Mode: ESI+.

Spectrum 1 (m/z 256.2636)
256.2635 100 C16H34NO+ (precursor)
239.2573 3
238.2528 20 C16H32N+
224.2374 2 C15H30N+
210.2219 2 C14H28N+
168.1722 1
140.1424 2
126.1287 2 C8H16N+
112.1123 3 C7H14N+
98.0977 7
97.1019 4 C7H13+
95.0872 2
84.0817 21 C5H10N+
83.0865 7 C6H11+
81.0719 2
71.0865 1 C5H11+
70.0666 7
69.0710 4 C5H9+
Assignment: C16H34NO+; most likely C16H33NO as [M+H]+. No structure assigned. Confidence 0.97. RT = 9.3 min

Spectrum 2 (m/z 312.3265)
312.3265 100 C20H42NO+ (precursor)
310.3164 1
242.2865 1
89.0811 1
88.0763 15 C4H10NO+
71.0498 1
Assignment: C20H42NO+; most likely C20H41NO as [M+H]+. No structure assigned. Confidence 0.98. RT = 9.4 min.
Possible structures for C20H41NO [M+H]+ (probability): 0.15 N-hexadecylbutanamide, CCCCCCCCCCCCCCCCNC(=O)CCC; 0.06 N-hexadecyl-2-methylpropanamide, CCCCCCCCCCCCCCCCNC(=O)C(C)C; 0.04 4-hexadecylmorpholine, CCCCCCCCCCCCCCCCN1CCOCC1; 0.75 none of these

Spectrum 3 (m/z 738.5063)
601.5177 11
599.5048 19 C39H67O4+
581.4876 12
579.4760 16 C32H68O6P+
364.2623 22 C18H39NO4P+
359.2545 12
358.2453 30
357.2425 100 C23H33O3+
279.2673 19
265.1965 15 C20H25+
236.2389 15
204.0874 17 C8H14NO5+
199.1501 15
185.0768 11
184.0728 71
131.0849 11 C10H11+
129.0677 13
121.1018 12 C9H13+
Assignment: Ion formula C41H73NO8P+; adduct and structure open. Class: Glycerophospholipids. Confidence 0.97. RT = 9.5 min

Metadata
Source given for the study: food metagenome
Mass spectrometer: maXis
Sample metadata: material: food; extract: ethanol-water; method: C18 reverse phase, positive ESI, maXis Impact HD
Project: GFOP - Food - Plate1-26;28
Tags: Food, Global FoodOmics, GFOP, Beverage
MassIVE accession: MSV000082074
